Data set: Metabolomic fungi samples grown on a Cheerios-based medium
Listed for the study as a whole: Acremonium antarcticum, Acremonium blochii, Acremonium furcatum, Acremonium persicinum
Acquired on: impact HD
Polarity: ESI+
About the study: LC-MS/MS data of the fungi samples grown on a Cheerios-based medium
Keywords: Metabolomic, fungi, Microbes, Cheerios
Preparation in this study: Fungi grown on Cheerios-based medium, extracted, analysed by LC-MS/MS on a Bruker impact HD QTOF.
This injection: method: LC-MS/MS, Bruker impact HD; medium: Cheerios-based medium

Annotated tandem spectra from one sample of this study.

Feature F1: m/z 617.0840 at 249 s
[95.050, 3]
[181.083, 2]
[304.049, 14]
[305.052, 3]
[306.047, 5]
[311.055, 8]
[312.061, 3]
[477.990, 2] <C15H9FNO16+ (C3H13N3O3 lost)>
[519.077, 2]
[521.098, 6]
[522.102, 2]
[523.096, 2]
[532.061, 2]
[540.007, 6]
[547.078, 28]
[548.083, 9]
[549.079, 10] <C14H21N4O19+ (C4HF lost)>
[550.081, 2]
[556.057, 5]
[557.061, 2]
[558.011, 2] <C15H13FN3O19+ (C3H9N lost)>
[571.078, 32] <C17H20FN4O17+ (CH2O2 lost)>
[572.081, 10]
[573.075, 12] <C16H21N4O19+ (C2HF lost)>
[574.071, 5]
[584.054, 2]
[589.090, 39] <C17H22FN4O18+ (CO lost)>
[590.094, 14]
[591.088, 13]
[592.087, 3]
[599.075, 54] <C18H20FN4O18+ (H2O lost)>
[600.079, 19]
[601.074, 18]
[602.077, 6]
[615.350, 3]
[617.085, 100] <C18H22FN4O19+ (precursor)>
Result: Formula C18H21FN4O19 ([M+H]+), rings plus double bonds: 10. No structure assigned.

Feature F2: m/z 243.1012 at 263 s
[77.039, 3]
[91.054, 10] <C7H7+ (C8H8O3 lost)>
[103.054, 38] <C8H7+ (C7H8O3 lost)>
[104.055, 4]
[111.043, 5]
[115.053, 9] <C9H7+ (C6H8O3 lost)>
[123.079, 5]
[128.061, 11] <C10H8+•>
[129.069, 14] <C10H9+ (C5H6O3 lost)>
[131.049, 100] <C9H7O+ (C6H8O2 lost)>
[132.053, 7]
[141.069, 17] <C11H9+ (C4H6O3 lost)>
[152.061, 31] <C12H8+•>
[153.069, 41] <C12H9+ (C3H6O3 lost)>
[154.076, 24]
[155.058, 17]
[155.085, 70] <C12H11+ (C3H4O3 lost)>
[156.089, 8]
[165.069, 99] <C13H9+ (C2H6O3 lost)>
[166.076, 35] <C13H10+•>
[167.084, 15] <C13H11+ (C2H4O3 lost)>
[168.057, 13] <C12H8O+•>
[169.064, 9] <C12H9O+ (C3H6O2 lost)>
[172.086, 4]
[181.065, 6]
[182.072, 12] <C13H10O+•>
[183.080, 33] <C13H11O+ (C2H4O2 lost)>
[184.085, 6]
[187.110, 7] <C13H15O+ (C2O2 lost)>
[193.067, 4]
[197.096, 12]
[200.084, 11]
[210.067, 3]
[211.076, 12]
[215.106, 10] <C14H15O2+ (CO lost)>
[243.102, 55] <C15H15O3+ (precursor)>
Result: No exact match. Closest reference: Desmethoxyyangonin, COc1cc(C=Cc2ccccc2)oc(=O)c1 ([M+H]+ 229.0859), shifted by +14.0157 (+CH2). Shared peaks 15, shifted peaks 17. Likely C15H14O3, observed as [M+H]+. Treat the relationship as a lead only.

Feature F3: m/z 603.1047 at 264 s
[289.027, 10]
[304.049, 100]
[305.054, 5]
[479.112, 22] <C29H19O7+ (C3H5ClO3 lost)>
[480.117, 5]
[488.102, 15] <C28H21ClO6+•>
[489.101, 6]
[490.099, 6]
[493.128, 19] <C30H21O7+ (C2H3ClO3 lost)>
[500.065, 16] <C28H17ClO7+•>
[501.068, 6]
[501.109, 7] <C29H22ClO6+ (C3H2O4 lost)>
[502.064, 6]
[506.101, 8]
[507.107, 10] <C30H19O8+ (C2H5ClO2 lost)>
[515.089, 29] <C29H20ClO7+ (C3H4O3 lost)>
[516.092, 9]
[517.088, 9]
[518.081, 6]
[521.123, 91] <C31H21O8+ (CH3ClO2 lost)>
[522.126, 40]
[523.132, 10]
[529.107, 8]
[542.078, 28]
[543.083, 15] <C30H20ClO8+ (C2H4O2 lost)>
[544.077, 10]
[549.115, 12] <C32H21O9+ (H3ClO lost)>
[557.100, 62] <C31H22ClO8+ (CH2O2 lost)>
[558.104, 26]
[559.099, 24]
[560.102, 7]
[585.095, 71] <C32H22ClO9+ (H2O lost)>
[586.097, 28]
[587.095, 25]
[588.098, 7]
[603.105, 60] <C32H24ClO10+ (precursor)>
Result: C32H24ClO10+; most likely C32H23ClO10 as [M+H]+. No structure assigned.

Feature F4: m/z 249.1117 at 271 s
[67.055, 10]
[79.054, 4] <C6H7+ (C8H10O4 lost)>
[83.012, 5] <C4H3O2+ (C10H14O2 lost)>
[95.048, 31] <C6H7O+ (C8H10O3 lost)>
[105.070, 4]
[107.048, 4]
[119.085, 5] <C9H11+ (C5H6O4 lost)>
[123.079, 3]
[125.060, 4] <C7H9O2+ (C7H8O2 lost)>
[128.065, 4]
[133.100, 3]
[135.042, 21]
[135.080, 3]
[142.078, 5]
[145.065, 4] <C10H9O+ (C4H8O3 lost)>
[149.060, 4] <C9H9O2+ (C5H8O2 lost)>
[151.074, 3]
[152.062, 3]
[153.054, 15] <C8H9O3+ (C6H8O lost)>
[155.069, 3]
[157.100, 5] <C12H13+ (C2H4O4 lost)>
[161.056, 5]
[161.092, 3]
[163.037, 4]
[174.068, 4]
[175.073, 3]
[181.049, 100] <C9H9O4+ (C5H8 lost)>
[181.084, 5]
[182.051, 8]
[188.081, 4]
[189.091, 5] <C12H13O2+ (C2H4O2 lost)>
[191.069, 4]
[193.045, 3]
[194.058, 4]
[207.063, 4] <C11H11O4+ (C3H6 lost)>
[249.111, 4] <C14H17O4+ (precursor)>
Result: C14H17O4+; most likely C14H16O4 as [M+H]+. No structure assigned.

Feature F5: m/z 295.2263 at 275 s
[67.054, 16] <C5H7+>
[69.069, 23] <C5H9+>
[79.054, 50] <C6H7+>
[81.069, 89] <C6H9+>
[83.049, 13] <C5H7O+>
[91.055, 20]
[93.069, 76] <C7H9+>
[95.085, 100] <C7H11+>
[97.064, 50] <C6H9O+ (C12H22O2 lost)>
[97.100, 31] <C7H13+ (C11H18O3 lost)>
[105.069, 21] <C8H9+ (C10H22O3 lost)>
[107.085, 63] <C8H11+ (C10H20O3 lost)>
[109.100, 62] <C8H13+ (C10H18O3 lost)>
[117.068, 19]
[119.085, 26] <C9H11+ (C9H20O3 lost)>
[121.101, 92] <C9H13+ (C9H18O3 lost)>
[123.079, 32]
[123.117, 16] <C9H15+ (C9H16O3 lost)>
[125.095, 23] <C8H13O+ (C10H18O2 lost)>
[131.085, 24] <C10H11+ (C8H20O3 lost)>
[133.100, 41] <C10H13+ (C8H18O3 lost)>
[135.116, 39] <C10H15+ (C8H16O3 lost)>
[137.096, 11] <C9H13O+ (C9H18O2 lost)>
[139.112, 52] <C9H15O+ (C9H16O2 lost)>
[145.102, 15]
[147.116, 21] <C11H15+ (C7H16O3 lost)>
[149.132, 21] <C11H17+ (C7H14O3 lost)>
[151.111, 35] <C10H15O+ (C8H16O2 lost)>
[159.115, 17] <C12H15+ (C6H16O3 lost)>
[163.111, 15] <C11H15O+ (C7H16O2 lost)>
[173.131, 15]
[261.221, 21]
[277.221, 21]
[278.220, 13]
[279.232, 35]
[293.209, 12]
Result: Ion formula C18H31O3+; adduct and structure open.

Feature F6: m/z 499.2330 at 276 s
[95.049, 51] <C6H7O+>
[96.051, 4]
[123.080, 3]
[135.044, 3]
[137.059, 6]
[137.095, 3]
[159.117, 5] <C12H15+>
[165.054, 10] <C9H9O3+>
[172.087, 4]
[175.075, 4]
[177.091, 13] <C11H13O2+>
[181.049, 9] <C9H9O4+>
[181.084, 4]
[187.112, 11]
[191.071, 6]
[191.107, 7]
[195.100, 10] <C11H15O3+>
[203.108, 6]
[205.122, 73] <C13H17O2+>
[206.125, 12]
[215.107, 5]
[229.087, 3]
[229.121, 5] <C15H17O2+>
[231.101, 4] <C14H15O3+>
[233.117, 74] <C14H17O3+>
[234.120, 13]
[249.113, 13]
[249.149, 5]
[251.127, 100] <C14H19O4+>
[252.131, 13]
[253.141, 3]
[257.116, 4] <C16H17O3+>
[259.131, 6] <C16H19O3+>
[275.127, 5] <C16H19O4+>
[283.169, 5] <C19H23O2+>
[301.179, 4]
Result: Ion formula C28H35O8+; adduct and structure open.
Ranked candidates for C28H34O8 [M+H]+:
Bisvertinol, CC=CC=CC(=O)C1=C(O)C2(C)C3C(C(=O)C=CC=CC)=C(O)C(C)=C(O)C3(C)OC2(O)C(C)(O)C1 0.21
CC=CC=CC(O)=C1C(=O)C(C)=C(O)C2(C)OC3(O)C(C)(O)CC4=C(OC(C=CC)CC4=O)C3(C)C12 0.08
none of these 0.71

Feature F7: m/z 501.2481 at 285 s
[69.070, 13] <C5H9+>
[95.049, 4]
[97.065, 6] <C6H9O+>
[137.058, 5]
[153.054, 4]
[155.070, 9] <C8H11O3+>
[167.071, 2]
[181.049, 100] <C9H9O4+>
[182.052, 11]
[187.111, 3]
[189.089, 5] <C12H13O2+>
[191.069, 5] <C11H11O3+>
[191.105, 3]
[203.106, 3]
[205.122, 5] <C13H17O2+>
[215.106, 4] <C14H15O2+>
[233.117, 20] <C14H17O3+>
[234.120, 3]
[249.112, 2]
[251.128, 43] <C14H19O4+>
[252.131, 6]
[341.173, 2]
Result: Ion formula C28H37O8+; adduct and structure open.
Ranked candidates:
Sohirnone C, CC=CCCC(=O)c1c(C)c(O)c(O)c(C)c1O as [2M+H]+ 0.08
10,11,16,17-tetrahydrobislongiquinolide, CC=CCCC(=O)C1=C(O)C2(C)C(=O)C(C)(O)C1C(C1(C)OC(=O)C(C)=C1O)C2C(=O)CCC=CC as [M+H]+ 0.04
none of these 0.88

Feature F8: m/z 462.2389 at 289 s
[198.092, 18]
[212.107, 72] <C14H14NO+>
[213.113, 47] <C14H15NO+•>
[214.122, 33] <C14H16NO+>
[226.123, 14]
[231.075, 15] <C12H11N2O3+>
[238.120, 9] <C16H16NO+>
[240.102, 33] <C15H14NO2+>
[241.060, 42] <C13H9N2O3+>
[251.118, 12] <C16H15N2O+>
[259.071, 53] <C13H11N2O4+>
[266.153, 14] <C18H20NO+ (C9H12N2O3 lost)>
[269.128, 44] <C16H17N2O2+ (C11H15NO2 lost)>
[280.168, 9] <C19H22NO+ (C8H10N2O3 lost)>
[281.177, 88] <C19H23NO+•>
[282.181, 19]
[297.124, 23] <C20H15N3+•>
[299.140, 23] <C20H17N3+•>
[305.164, 10] <C20H21N2O+ (C7H11NO3 lost)>
[309.123, 73] <C18H17N2O3+ (C9H15NO lost)>
[310.119, 100] <C19H18O4+•>
[311.123, 25]
[327.135, 77] <C21H17N3O+•>
[328.136, 14]
[338.114, 43] <C18H16N3O4+ (C9H16 lost)>
[339.119, 9]
[348.136, 9] <C25H18NO+ (C2H14N2O3 lost)>
[366.183, 19] <C26H24NO+ (CH8N2O3 lost)>
[369.171, 36] <C25H23NO2+•>
[370.176, 9]
[376.166, 15]
[378.181, 37]
[394.178, 89]
[395.180, 22]
[406.176, 29] <C23H24N3O4+ (C4H8 lost)>
[462.238, 33] <C27H32N3O4+ (precursor)>
Result: C27H32N3O4+; most likely C27H31N3O4 as [M+H]+. No structure assigned.
Ranked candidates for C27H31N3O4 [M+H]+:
COc1ccc2c3c(n(CC=C(C)C)c2c1)C(C=C(C)C)N1C(=O)C2CCCN2C(=O)C1=C3O (in silico) 0.07
COc1ccc2c3c(n(C(C)=C(C)C)c2c1)C(C=C(C)C)N1C(=O)C2CCCN2C(=O)C1C3=O (in silico) 0.03
none of these 0.90

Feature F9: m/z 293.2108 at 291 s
[81.071, 2]
[85.062, 2]
[91.052, 3]
[93.068, 2]
[95.048, 3] <C6H7O+ (C12H22O2 lost)>
[95.086, 4]
[97.063, 3] <C6H9O+ (C12H20O2 lost)>
[97.102, 2] <C7H13+ (C11H16O3 lost)>
[105.045, 2]
[107.050, 2]
[108.055, 2]
[109.063, 5] <C7H9O+ (C11H20O2 lost)>
[109.100, 1]
[119.084, 5]
[121.063, 4] <C8H9O+ (C10H20O2 lost)>
[123.080, 7]
[123.116, 2] <C9H15+ (C9H14O3 lost)>
[125.098, 2]
[131.086, 3] <C10H11+ (C8H18O3 lost)>
[135.079, 2]
[135.116, 2] <C10H15+ (C8H14O3 lost)>
[137.098, 3]
[145.102, 2]
[149.095, 2] <C10H13O+ (C8H16O2 lost)>
[151.110, 13] <C10H15O+ (C8H14O2 lost)>
[159.110, 2]
[165.053, 2] <C9H9O3+ (C9H20 lost)>
[165.088, 1]
[165.124, 5]
[175.112, 1]
[177.127, 3] <C12H17O+ (C6H12O2 lost)>
[203.190, 1]
[207.098, 2]
[227.062, 1]
[237.148, 2] <C14H21O3+ (C4H8 lost)>
[293.211, 100] <C18H29O3+ (precursor)>
Result: Ion formula C18H29O3+; adduct and structure open.

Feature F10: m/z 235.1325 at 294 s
[79.055, 9] <C6H7+ (C8H12O3 lost)>
[91.055, 15]
[93.069, 10] <C7H9+ (C7H10O3 lost)>
[94.064, 4]
[95.082, 5]
[105.070, 7] <C8H9+ (C6H10O3 lost)>
[107.051, 6]
[109.065, 9] <C7H9O+ (C7H10O2 lost)>
[117.066, 7]
[119.085, 15] <C9H11+ (C5H8O3 lost)>
[133.099, 9]
[135.077, 7]
[145.098, 9]
[147.081, 14] <C10H11O+ (C4H8O2 lost)>
[149.099, 4]
[151.076, 7]
[161.096, 5] <C11H13O+ (C3H6O2 lost)>
[165.054, 100] <C9H9O3+ (C5H10 lost)>
[166.056, 4]
[172.088, 11] <C12H12O+•>
[187.075, 6] <C12H11O2+ (C2H8O lost)>
[189.054, 5]
[193.089, 6]
[217.119, 5]
Result: Ion formula C14H19O3+; adduct and structure open.
Ranked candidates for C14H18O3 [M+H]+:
2'3'-dihydrosorbicillin, CC=CCCC(=O)c1cc(C)c(O)c(C)c1O 0.39
none of these 0.61

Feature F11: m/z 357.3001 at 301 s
[67.055, 14]
[79.054, 17]
[81.069, 36] <C6H9+>
[83.085, 17] <C6H11+>
[93.069, 27] <C7H9+>
[95.085, 66] <C7H11+>
[96.088, 14]
[97.065, 11] <C6H9O+>
[97.102, 30] <C7H13+>
[101.059, 9]
[107.085, 34] <C8H11+>
[108.090, 9]
[109.064, 13]
[109.101, 68] <C8H13+>
[111.045, 11]
[121.100, 100] <C9H13+>
[123.079, 43]
[123.117, 16]
[125.095, 10] <C8H13O+>
[135.116, 78] <C10H15+>
[136.119, 14]
[137.054, 9]
[137.101, 9]
[137.133, 13]
[139.112, 16]
[149.131, 45] <C11H17+>
[153.125, 10]
[161.133, 10]
[163.147, 11] <C12H19+ (C9H22O4 lost)>
[165.162, 13] <C12H21+ (C9H20O4 lost)>
[169.087, 9]
[247.241, 32] <C18H31+ (C3H10O4 lost)>
[265.250, 20] <C18H33O+ (C3H8O3 lost)>
[266.258, 9]
[339.290, 39]
[340.293, 8]
Result: Tentative: MG 18:1 (C21H40O4, [M+H]+).

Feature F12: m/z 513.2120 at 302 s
[69.070, 3]
[95.048, 19] <C6H7O+>
[137.059, 5]
[151.038, 6] <C8H7O3+>
[155.070, 4]
[165.054, 4]
[170.154, 21]
[177.089, 4]
[179.033, 39] <C9H7O4+>
[180.037, 3]
[181.049, 40] <C9H9O4+>
[181.085, 3]
[182.053, 3]
[189.090, 3]
[191.070, 6] <C11H11O3+>
[191.106, 6] <C12H15O2+>
[197.044, 23] <C9H9O5+>
[201.089, 3]
[205.085, 8] <C12H13O3+>
[207.065, 4]
[216.114, 3]
[219.101, 24] <C13H15O3+>
[220.104, 3]
[229.087, 3]
[231.103, 3]
[233.117, 13] <C14H17O3+>
[235.131, 3]
[245.225, 3]
[247.096, 100] <C14H15O4+>
[248.100, 15]
[249.112, 12] <C14H17O4+>
[251.128, 15] <C14H19O4+>
[263.237, 5]
[265.107, 34] <C14H17O5+>
[266.110, 3]
[337.274, 3]
Result: Ion formula C28H33O9+; adduct and structure open.
Ranked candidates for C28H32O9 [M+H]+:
Bisvertinolone, CC=CC=CC(=O)C1=C(O)C2(C)C3C(C(=O)C=CC=CC)=C(O)C(C)=C(O)C3(C)OC2(O)C(C)(O)C1=O 0.29
none of these 0.71
